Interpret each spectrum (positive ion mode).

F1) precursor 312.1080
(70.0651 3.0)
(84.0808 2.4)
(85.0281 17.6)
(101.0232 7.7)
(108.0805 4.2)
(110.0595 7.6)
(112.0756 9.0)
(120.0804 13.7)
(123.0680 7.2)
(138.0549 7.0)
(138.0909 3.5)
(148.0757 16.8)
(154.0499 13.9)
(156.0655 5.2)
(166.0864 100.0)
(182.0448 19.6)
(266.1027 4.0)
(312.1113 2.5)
Likely formula C14H17NO7 ([M+H]+, ion C14H18NO7+). Confidence 0.70. It comes off at 2.9 min.
Peak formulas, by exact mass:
- 85.0281 C4H5O2+
- 101.0232 C4H5O3+
- 108.0805 C7H10N+
- 110.0595 C6H8NO+
- 112.0756 C6H10NO+
- 120.0804 C8H10N+ (C6H8O7 lost)
- 138.0549 C7H8NO2+ (C7H10O5 lost)
- 148.0757 C9H10NO+ (C5H8O6 lost)
- 154.0499 C7H8NO3+ (C7H10O4 lost)
- 156.0655 C7H10NO3+ (C7H8O4 lost)
- 166.0864 C9H12NO2+ (C5H6O5 lost)
- 182.0448 C8H8NO4+ (C6H10O3 lost)
- 266.1027 C13H16NO5+ (CH2O2 lost)

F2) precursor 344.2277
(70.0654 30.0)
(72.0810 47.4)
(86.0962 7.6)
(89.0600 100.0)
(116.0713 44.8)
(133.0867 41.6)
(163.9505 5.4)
Ion formula C14H34NO8+; adduct and structure open. Likely class: Organooxygen compounds. Confidence 1.00. It comes off at 3.0 min.
Peak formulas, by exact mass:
- 89.0600 C4H9O2+
- 133.0867 C6H13O3+

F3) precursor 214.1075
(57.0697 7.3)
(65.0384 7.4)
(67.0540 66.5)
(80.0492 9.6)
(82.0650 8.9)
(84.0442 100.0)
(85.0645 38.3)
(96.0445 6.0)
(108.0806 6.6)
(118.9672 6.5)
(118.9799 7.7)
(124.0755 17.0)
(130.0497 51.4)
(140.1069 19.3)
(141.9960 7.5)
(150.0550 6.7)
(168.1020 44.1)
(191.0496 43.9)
Likely formula C10H15NO4 ([M+H]+, ion C10H16NO4+). Confidence 0.96. It comes off at 2.9 min.
Peak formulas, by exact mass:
- 57.0697 C4H9+ (C6H7NO4 lost)
- 65.0384 C5H5+ (C5H11NO4 lost)
- 67.0540 C5H7+ (C5H9NO4 lost)
- 80.0492 C5H6N+ (C5H10O4 lost)
- 82.0650 C5H8N+ (C5H8O4 lost)
- 84.0442 C4H6NO+ (C6H10O3 lost)
- 85.0645 C5H9O+ (C5H7NO3 lost)
- 96.0445 C5H6NO+ (C5H10O3 lost)
- 108.0806 C7H10N+ (C3H6O4 lost)
- 124.0755 C7H10NO+ (C3H6O3 lost)
- 130.0497 C5H8NO3+ (C5H8O lost)
- 140.1069 C8H14NO+ (C2H2O3 lost)
- 150.0550 C8H8NO2+ (C2H8O2 lost)
- 168.1020 C9H14NO2+ (CH2O2 lost)

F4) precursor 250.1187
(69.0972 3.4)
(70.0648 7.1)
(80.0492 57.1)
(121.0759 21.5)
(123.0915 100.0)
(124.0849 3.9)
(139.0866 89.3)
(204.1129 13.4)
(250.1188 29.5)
Ion formula probably C12H16N3O3+. Confidence 0.78. It comes off at 3.0 min.
Peak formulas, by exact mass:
- 70.0648 C4H8N+ (C8H8N2O3 lost)
- 80.0492 C5H6N+ (C7H10N2O3 lost)
- 121.0759 C7H9N2+ (C5H7NO3 lost)
- 123.0915 C7H11N2+ (C5H5NO3 lost)
- 139.0866 C7H11N2O+ (C5H5NO2 lost)
- 204.1129 C11H14N3O+ (CH2O2 lost)
- 250.1188 C12H16N3O3+ precursor

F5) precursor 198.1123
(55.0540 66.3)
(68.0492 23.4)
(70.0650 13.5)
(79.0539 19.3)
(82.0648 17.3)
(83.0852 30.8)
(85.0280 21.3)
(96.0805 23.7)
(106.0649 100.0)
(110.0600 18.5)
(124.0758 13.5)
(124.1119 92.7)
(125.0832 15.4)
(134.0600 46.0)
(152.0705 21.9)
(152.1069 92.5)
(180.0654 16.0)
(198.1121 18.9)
Ion formula C10H16NO3+; adduct and structure open. Confidence 1.00. It comes off at 3.1 min.
Peak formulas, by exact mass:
- 55.0540 C4H7+ (C6H9NO3 lost)
- 68.0492 C4H6N+ (C6H10O3 lost)
- 70.0650 C4H8N+ (C6H8O3 lost)
- 79.0539 C6H7+ (C4H9NO3 lost)
- 82.0648 C5H8N+ (C5H8O3 lost)
- 83.0852 C6H11+ (C4H5NO3 lost)
- 85.0280 C4H5O2+ (C6H11NO lost)
- 96.0805 C6H10N+ (C4H6O3 lost)
- 106.0649 C7H8N+ (C3H8O3 lost)
- 110.0600 C6H8NO+ (C4H8O2 lost)
- 124.0758 C7H10NO+ (C3H6O2 lost)
- 124.1119 C8H14N+ (C2H2O3 lost)
- 134.0600 C8H8NO+ (C2H8O2 lost)
- 152.0705 C8H10NO2+ (C2H6O lost)
- 152.1069 C9H14NO+ (CH2O2 lost)
- 198.1121 C10H16NO3+ precursor

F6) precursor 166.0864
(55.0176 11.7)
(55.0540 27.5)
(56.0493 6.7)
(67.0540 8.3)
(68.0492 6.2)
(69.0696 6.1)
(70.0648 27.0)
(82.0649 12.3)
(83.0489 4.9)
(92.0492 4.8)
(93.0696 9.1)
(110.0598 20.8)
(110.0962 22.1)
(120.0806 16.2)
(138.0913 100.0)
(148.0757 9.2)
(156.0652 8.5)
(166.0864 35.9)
Ion formula C9H12NO2+; adduct and structure open. Confidence 1.00. May be an in-source fragment of F1. It comes off at 2.9 min.
Peak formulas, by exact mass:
- 55.0176 C3H3O+ (C6H9NO lost)
- 55.0540 C4H7+ (C5H5NO2 lost)
- 56.0493 C3H6N+ (C6H6O2 lost)
- 67.0540 C5H7+ (C4H5NO2 lost)
- 68.0492 C4H6N+ (C5H6O2 lost)
- 69.0696 C5H9+ (C4H3NO2 lost)
- 70.0648 C4H8N+ (C5H4O2 lost)
- 82.0649 C5H8N+ (C4H4O2 lost)
- 83.0489 C5H7O+ (C4H5NO lost)
- 92.0492 C6H6N+ (C3H6O2 lost)
- 93.0696 C7H9+ (C2H3NO2 lost)
- 110.0598 C6H8NO+ (C3H4O lost)
- 110.0962 C7H12N+ (C2O2 lost)
- 120.0806 C8H10N+ (CH2O2 lost)
- 138.0913 C8H12NO+ (CO lost)
- 148.0757 C9H10NO+ (H2O lost)
- 166.0864 C9H12NO2+ precursor

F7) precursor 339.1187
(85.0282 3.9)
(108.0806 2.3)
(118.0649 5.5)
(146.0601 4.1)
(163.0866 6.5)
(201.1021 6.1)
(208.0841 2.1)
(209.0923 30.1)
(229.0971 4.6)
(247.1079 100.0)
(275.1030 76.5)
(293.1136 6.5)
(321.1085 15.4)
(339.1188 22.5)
Likely formula C15H18N2O7 ([M+H]+, ion C15H19N2O7+). Confidence 0.94. It comes off at 3.0 min.
Peak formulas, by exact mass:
- 118.0649 C8H8N+
- 146.0601 C9H8NO+ (C6H11NO6 lost)
- 163.0866 C9H11N2O+ (C6H8O6 lost)
- 201.1021 C12H13N2O+ (C3H6O6 lost)
- 209.0923 C10H13N2O3+ (C5H6O4 lost)
- 229.0971 C13H13N2O2+ (C2H6O5 lost)
- 247.1079 C13H15N2O3+ (C2H4O4 lost)
- 275.1030 C14H15N2O4+ (CH2O2 + H2O lost)
- 293.1136 C14H17N2O5+ (CH2O2 lost)
- 321.1085 C15H17N2O6+ (H2O lost)
- 339.1188 C15H19N2O7+ precursor

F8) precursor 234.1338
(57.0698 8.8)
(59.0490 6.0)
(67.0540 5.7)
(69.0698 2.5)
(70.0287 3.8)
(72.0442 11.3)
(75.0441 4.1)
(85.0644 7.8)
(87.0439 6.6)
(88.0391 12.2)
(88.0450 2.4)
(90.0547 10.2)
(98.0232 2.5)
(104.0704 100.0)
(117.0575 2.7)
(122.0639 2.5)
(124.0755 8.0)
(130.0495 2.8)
Level 3: related to the [M+H]+ ion of pantothenic acid, CC(C)(CO)C(O)C(=O)NCCC(=O)O, with +CH2 (+14.0157 Da). 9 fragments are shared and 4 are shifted. Formula C10H19NO5, [M+H]+. Treat the relationship as a lead only. It comes off at 3.0 min.
Peak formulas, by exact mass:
- 57.0698 C4H9+ (C6H11NO5 lost)
- 59.0490 C3H7O+ (C7H13NO4 lost)
- 67.0540 C5H7+ (C5H13NO5 lost)
- 69.0698 C5H9+ (C5H11NO5 lost)
- 70.0287 C3H4NO+ (C7H16O4 lost)
- 72.0442 C3H6NO+ (C7H14O4 lost)
- 75.0441 C3H7O2+ (C7H13NO3 lost)
- 85.0644 C5H9O+ (C5H11NO4 lost)
- 87.0439 C4H7O2+ (C6H13NO3 lost)
- 88.0391 C3H6NO2+ (C7H14O3 lost)
- 90.0547 C3H8NO2+ (C7H12O3 lost)
- 98.0232 C4H4NO2+ (C6H16O3 lost)
- 104.0704 C4H10NO2+ (C6H10O3 lost)
- 124.0755 C7H10NO+ (C3H10O4 lost)
- 130.0495 C5H8NO3+ (C5H12O2 lost)

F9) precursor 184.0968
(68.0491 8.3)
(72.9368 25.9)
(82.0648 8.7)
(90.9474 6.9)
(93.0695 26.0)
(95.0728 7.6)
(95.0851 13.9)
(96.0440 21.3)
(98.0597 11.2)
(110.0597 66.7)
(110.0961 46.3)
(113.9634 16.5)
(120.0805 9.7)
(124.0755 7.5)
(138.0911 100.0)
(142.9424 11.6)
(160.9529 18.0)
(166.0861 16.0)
Likely formula C9H13NO3 ([M+H]+, ion C9H14NO3+). Confidence 0.79. It comes off at 3.2 min.
Peak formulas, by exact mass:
- 68.0491 C4H6N+ (C5H8O3 lost)
- 82.0648 C5H8N+ (C4H6O3 lost)
- 93.0695 C7H9+ (C2H5NO3 lost)
- 95.0851 C7H11+ (C2H3NO3 lost)
- 96.0440 C5H6NO+ (C4H8O2 lost)
- 98.0597 C5H8NO+ (C4H6O2 lost)
- 110.0597 C6H8NO+ (C3H6O2 lost)
- 110.0961 C7H12N+ (C2H2O3 lost)
- 120.0805 C8H10N+ (CH2O2 + H2O lost)
- 124.0755 C7H10NO+ (C2H4O2 lost)
- 138.0911 C8H12NO+ (CH2O2 lost)
- 166.0861 C9H12NO2+ (H2O lost)

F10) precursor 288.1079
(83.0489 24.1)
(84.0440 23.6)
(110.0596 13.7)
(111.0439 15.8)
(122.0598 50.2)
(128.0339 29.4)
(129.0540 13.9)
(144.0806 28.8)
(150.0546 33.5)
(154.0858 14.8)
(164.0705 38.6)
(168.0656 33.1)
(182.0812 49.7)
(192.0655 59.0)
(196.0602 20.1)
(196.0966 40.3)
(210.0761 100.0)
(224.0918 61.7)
Likely formula C12H17NO7 ([M+H]+, ion C12H18NO7+). Confidence 0.85. It comes off at 3.1 min.
Peak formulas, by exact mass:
- 83.0489 C5H7O+
- 84.0440 C4H6NO+
- 110.0596 C6H8NO+ (C6H10O6 lost)
- 111.0439 C6H7O2+ (C6H11NO5 lost)
- 122.0598 C7H8NO+ (C5H10O6 lost)
- 128.0339 C5H6NO3+ (C7H12O4 lost)
- 129.0540 C6H9O3+ (C6H9NO4 lost)
- 144.0806 C10H10N+ (C2H8O7 lost)
- 150.0546 C8H8NO2+ (C4H10O5 lost)
- 154.0858 C8H12NO2+ (C4H6O5 lost)
- 164.0705 C9H10NO2+ (C3H8O5 lost)
- 168.0656 C8H10NO3+ (C4H8O4 lost)
- 182.0812 C9H12NO3+ (C3H6O4 lost)
- 192.0655 C10H10NO3+ (C2H8O4 lost)
- 196.0602 C9H10NO4+ (C3H8O3 lost)
- 196.0966 C10H14NO3+ (C2H4O4 lost)
- 210.0761 C10H12NO4+ (C2H6O3 lost)
- 224.0918 C11H14NO4+ (CH2O2 + H2O lost)

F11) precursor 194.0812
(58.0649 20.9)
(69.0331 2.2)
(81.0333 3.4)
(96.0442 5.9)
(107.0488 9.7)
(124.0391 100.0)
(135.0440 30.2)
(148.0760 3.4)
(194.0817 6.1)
Ion formula C10H12NO3+; adduct and structure open. Confidence 0.99. It comes off at 3.0 min.
Peak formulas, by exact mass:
- 58.0649 C3H8N+ (C7H4O3 lost)
- 96.0442 C5H6NO+ (C5H6O2 lost)
- 107.0488 C7H7O+ (C3H5NO2 lost)
- 124.0391 C6H6NO2+ (C4H6O lost)
- 135.0440 C8H7O2+ (C2H5NO lost)
- 194.0817 C10H12NO3+ precursor
Possible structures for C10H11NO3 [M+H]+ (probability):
- 0.21 O=C(OCC=CCO)c1ccccn1 (in silico)
- 0.09 O=C(OCC=CCO)c1ccncc1
- 0.70 something else

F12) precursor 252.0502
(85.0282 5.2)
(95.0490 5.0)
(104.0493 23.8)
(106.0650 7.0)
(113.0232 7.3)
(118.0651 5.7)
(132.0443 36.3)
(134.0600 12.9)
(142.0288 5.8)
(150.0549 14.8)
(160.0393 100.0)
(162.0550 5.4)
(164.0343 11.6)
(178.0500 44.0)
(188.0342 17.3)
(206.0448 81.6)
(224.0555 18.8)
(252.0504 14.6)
Likely formula C11H9NO6 ([M+H]+, ion C11H10NO6+). Confidence 0.95. It comes off at 2.8 min.
Peak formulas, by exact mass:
- 85.0282 C4H5O2+ (C7H5NO4 lost)
- 95.0490 C6H7O+ (C5H3NO5 lost)
- 104.0493 C7H6N+ (C4H4O6 lost)
- 106.0650 C7H8N+ (C4H2O6 lost)
- 113.0232 C5H5O3+ (C6H5NO3 lost)
- 118.0651 C8H8N+ (C3H2O6 lost)
- 132.0443 C8H6NO+ (C3H4O5 lost)
- 134.0600 C8H8NO+ (C3H2O5 lost)
- 150.0549 C8H8NO2+ (C3H2O4 lost)
- 160.0393 C9H6NO2+ (C2H4O4 lost)
- 162.0550 C9H8NO2+ (C2H2O4 lost)
- 164.0343 C8H6NO3+ (C3H4O3 lost)
- 178.0500 C9H8NO3+ (C2H2O3 lost)
- 188.0342 C10H6NO3+ (CH2O2 + H2O lost)
- 206.0448 C10H8NO4+ (CH2O2 lost)
- 224.0555 C10H10NO5+ (CO lost)
- 252.0504 C11H10NO6+ precursor

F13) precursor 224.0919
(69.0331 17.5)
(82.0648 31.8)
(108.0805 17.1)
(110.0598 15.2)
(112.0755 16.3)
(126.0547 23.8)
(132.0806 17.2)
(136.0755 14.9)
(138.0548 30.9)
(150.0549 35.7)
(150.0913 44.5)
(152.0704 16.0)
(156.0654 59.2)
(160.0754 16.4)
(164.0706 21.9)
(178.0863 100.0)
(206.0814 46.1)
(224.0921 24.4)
Ion formula C11H14NO4+; adduct and structure open. Confidence 0.99. It comes off at 2.8 min.
Peak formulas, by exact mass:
- 69.0331 C4H5O+ (C7H9NO3 lost)
- 82.0648 C5H8N+ (C6H6O4 lost)
- 108.0805 C7H10N+ (C4H4O4 lost)
- 110.0598 C6H8NO+ (C5H6O3 lost)
- 112.0755 C6H10NO+ (C5H4O3 lost)
- 126.0547 C6H8NO2+ (C5H6O2 lost)
- 132.0806 C9H10N+ (C2H4O4 lost)
- 136.0755 C8H10NO+ (C3H4O3 lost)
- 138.0548 C7H8NO2+ (C4H6O2 lost)
- 150.0549 C8H8NO2+ (C3H6O2 lost)
- 150.0913 C9H12NO+ (C2H2O3 lost)
- 152.0704 C8H10NO2+ (C3H4O2 lost)
- 156.0654 C7H10NO3+ (C4H4O lost)
- 160.0754 C10H10NO+ (CH2O2 + H2O lost)
- 164.0706 C9H10NO2+ (C2H4O2 lost)
- 178.0863 C10H12NO2+ (CH2O2 lost)
- 206.0814 C11H12NO3+ (H2O lost)
- 224.0921 C11H14NO4+ precursor

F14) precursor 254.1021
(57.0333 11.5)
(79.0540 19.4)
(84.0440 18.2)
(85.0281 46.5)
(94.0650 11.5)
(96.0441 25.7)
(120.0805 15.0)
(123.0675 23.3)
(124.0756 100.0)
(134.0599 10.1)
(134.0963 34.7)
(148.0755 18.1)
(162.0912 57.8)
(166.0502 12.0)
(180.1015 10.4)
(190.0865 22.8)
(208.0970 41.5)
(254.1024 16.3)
Ion formula C12H16NO5+; adduct and structure open. Confidence 1.00. It comes off at 2.8 min.
Peak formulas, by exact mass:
- 57.0333 C3H5O+ (C9H11NO4 lost)
- 79.0540 C6H7+ (C6H9NO5 lost)
- 84.0440 C4H6NO+ (C8H10O4 lost)
- 85.0281 C4H5O2+ (C8H11NO3 lost)
- 94.0650 C6H8N+ (C6H8O5 lost)
- 96.0441 C5H6NO+ (C7H10O4 lost)
- 120.0805 C8H10N+ (C4H6O5 lost)
- 123.0675 C7H9NO+•
- 124.0756 C7H10NO+ (C5H6O4 lost)
- 134.0599 C8H8NO+ (C4H8O4 lost)
- 134.0963 C9H12N+ (C3H4O5 lost)
- 148.0755 C9H10NO+ (C3H6O4 lost)
- 162.0912 C10H12NO+ (C2H4O4 lost)
- 166.0502 C8H8NO3+ (C4H8O2 lost)
- 180.1015 C10H14NO2+ (C2H2O3 lost)
- 190.0865 C11H12NO2+ (CH2O2 + H2O lost)
- 208.0970 C11H14NO3+ (CH2O2 lost)
- 254.1024 C12H16NO5+ precursor

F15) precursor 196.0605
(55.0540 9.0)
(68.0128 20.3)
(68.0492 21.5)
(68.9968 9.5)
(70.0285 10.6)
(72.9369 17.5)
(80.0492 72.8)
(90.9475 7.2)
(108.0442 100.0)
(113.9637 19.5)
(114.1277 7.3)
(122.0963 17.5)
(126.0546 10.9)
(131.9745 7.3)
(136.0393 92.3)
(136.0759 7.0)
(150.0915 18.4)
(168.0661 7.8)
Ion formula C9H10NO4+; adduct and structure open. Confidence 1.00. It comes off at 3.0 min.
Peak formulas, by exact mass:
- 55.0540 C4H7+ (C5H3NO4 lost)
- 68.0128 C3H2NO+ (C6H8O3 lost)
- 68.0492 C4H6N+ (C5H4O4 lost)
- 68.9968 C3HO2+ (C6H9NO2 lost)
- 70.0285 C3H4NO+ (C6H6O3 lost)
- 80.0492 C5H6N+ (C4H4O4 lost)
- 108.0442 C6H6NO+ (C3H4O3 lost)
- 126.0546 C6H8NO2+ (C3H2O2 lost)
- 136.0393 C7H6NO2+ (C2H4O2 lost)
- 168.0661 C8H10NO3+ (CO lost)

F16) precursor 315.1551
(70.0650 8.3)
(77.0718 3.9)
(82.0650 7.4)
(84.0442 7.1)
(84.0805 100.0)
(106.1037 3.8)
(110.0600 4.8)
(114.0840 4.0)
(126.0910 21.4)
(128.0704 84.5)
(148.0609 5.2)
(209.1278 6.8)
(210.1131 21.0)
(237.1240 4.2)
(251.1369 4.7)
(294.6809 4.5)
Ion formula C14H23N2O6+; adduct and structure open. Confidence 0.93. It comes off at 2.8 min.
Peak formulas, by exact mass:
- 70.0650 C4H8N+
- 82.0650 C5H8N+
- 84.0442 C4H6NO+
- 84.0805 C5H10N+
- 110.0600 C6H8NO+
- 126.0910 C7H12NO+ (C7H11NO5 lost)
- 128.0704 C6H10NO2+ (C8H13NO4 lost)
- 148.0609 C5H10NO4+ (C9H13NO2 lost)
- 209.1278 C11H17N2O2+ (C3H6O4 lost)
- 210.1131 C11H16NO3+ (C3H7NO3 lost)

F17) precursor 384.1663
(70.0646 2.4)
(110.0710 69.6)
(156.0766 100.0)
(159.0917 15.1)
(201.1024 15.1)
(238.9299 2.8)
Likely formula C19H21N5O4 ([M+H]+, ion C19H22N5O4+). Confidence 1.00. It comes off at 3.1 min.
Peak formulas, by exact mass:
- 110.0710 C5H8N3+
- 156.0766 C6H10N3O2+
- 159.0917 C10H11N2+
- 201.1024 C12H13N2O+ (C7H9N3O3 lost)
Possible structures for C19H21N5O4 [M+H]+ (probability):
- 0.23 CC(=O)NC(Cc1c[nH]c2ccccc12)C(=O)NC(Cc1cnc[nH]1)C(=O)O (in silico)
- 0.77 something else

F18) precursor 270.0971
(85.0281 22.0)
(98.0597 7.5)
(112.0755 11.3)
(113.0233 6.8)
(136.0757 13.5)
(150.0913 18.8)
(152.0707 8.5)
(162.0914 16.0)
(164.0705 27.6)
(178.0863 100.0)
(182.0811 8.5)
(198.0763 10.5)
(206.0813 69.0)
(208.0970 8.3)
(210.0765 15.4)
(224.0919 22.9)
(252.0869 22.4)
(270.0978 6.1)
Likely formula C12H15NO6 ([M+H]+, ion C12H16NO6+). Likely class: Carboxylic acids and derivatives. Confidence 0.81. It comes off at 2.8 min.
Peak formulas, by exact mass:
- 85.0281 C4H5O2+ (C8H11NO4 lost)
- 98.0597 C5H8NO+ (C7H8O5 lost)
- 112.0755 C6H10NO+ (C6H6O5 lost)
- 113.0233 C5H5O3+ (C7H11NO3 lost)
- 136.0757 C8H10NO+ (C4H6O5 lost)
- 150.0913 C9H12NO+ (C3H4O5 lost)
- 152.0707 C8H10NO2+ (C4H6O4 lost)
- 162.0914 C10H12NO+ (C2H4O5 lost)
- 164.0705 C9H10NO2+ (C3H6O4 lost)
- 178.0863 C10H12NO2+ (C2H4O4 lost)
- 182.0811 C9H12NO3+ (C3H4O3 lost)
- 198.0763 C9H12NO4+ (C3H4O2 lost)
- 206.0813 C11H12NO3+ (CH2O2 + H2O lost)
- 208.0970 C11H14NO3+ (CH2O3 lost)
- 210.0765 C10H12NO4+ (C2H4O2 lost)
- 224.0919 C11H14NO4+ (CH2O2 lost)
- 252.0869 C12H14NO5+ (H2O lost)
- 270.0978 C12H16NO6+ precursor

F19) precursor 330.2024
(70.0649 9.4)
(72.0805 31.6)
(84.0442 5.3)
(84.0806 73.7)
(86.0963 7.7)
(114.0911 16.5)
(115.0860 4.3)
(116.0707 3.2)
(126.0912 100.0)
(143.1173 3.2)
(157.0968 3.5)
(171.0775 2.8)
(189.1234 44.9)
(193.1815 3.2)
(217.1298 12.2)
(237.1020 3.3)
Likely formula C15H27N3O5 ([M+H]+, ion C15H28N3O5+). Confidence 1.00. It comes off at 2.8 min.
Peak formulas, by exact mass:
- 70.0649 C4H8N+
- 72.0805 C4H10N+
- 84.0442 C4H6NO+
- 84.0806 C5H10N+
- 86.0963 C5H12N+
- 114.0911 C6H12NO+
- 115.0860 C5H11N2O+
- 126.0912 C7H12NO+
- 189.1234 C8H17N2O3+ (C7H11NO2 lost)
Possible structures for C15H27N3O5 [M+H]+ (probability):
- 0.10 CC(=O)NCCCCC(NC(=O)C(NC(C)=O)C(C)C)C(=O)O (in silico)
- 0.90 something else

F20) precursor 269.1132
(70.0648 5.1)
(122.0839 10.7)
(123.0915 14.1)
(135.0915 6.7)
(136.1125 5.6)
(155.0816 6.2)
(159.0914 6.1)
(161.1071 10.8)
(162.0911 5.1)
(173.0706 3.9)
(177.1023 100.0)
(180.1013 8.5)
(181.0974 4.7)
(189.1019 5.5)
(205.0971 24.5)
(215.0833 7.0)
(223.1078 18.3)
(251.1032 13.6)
Likely formula C12H16N2O5 ([M+H]+, ion C12H17N2O5+). Confidence 0.95. It comes off at 2.8 min.
Peak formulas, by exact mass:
- 70.0648 C4H8N+ (C8H9NO5 lost)
- 122.0839 C7H10N2+•
- 123.0915 C7H11N2+ (C5H6O5 lost)
- 135.0915 C8H11N2+ (C4H6O5 lost)
- 136.1125 C9H14N+ (C3H3NO5 lost)
- 155.0816 C7H11N2O2+ (C5H6O3 lost)
- 159.0914 C10H11N2+ (C2H6O5 lost)
- 161.1071 C10H13N2+ (C2H4O5 lost)
- 162.0911 C10H12NO+ (C2H5NO4 lost)
- 177.1023 C10H13N2O+ (C2H4O4 lost)
- 180.1013 C10H14NO2+ (C2H3NO3 lost)
- 181.0974 C9H13N2O2+ (C3H4O3 lost)
- 189.1019 C11H13N2O+ (CH4O4 lost)
- 205.0971 C11H13N2O2+ (CH2O2 + H2O lost)
- 223.1078 C11H15N2O3+ (CH2O2 lost)
- 251.1032 C12H15N2O4+ (H2O lost)

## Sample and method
Organism: Amycolatopsis japonicum
MS platform: Orbitrap ID-X
Preparation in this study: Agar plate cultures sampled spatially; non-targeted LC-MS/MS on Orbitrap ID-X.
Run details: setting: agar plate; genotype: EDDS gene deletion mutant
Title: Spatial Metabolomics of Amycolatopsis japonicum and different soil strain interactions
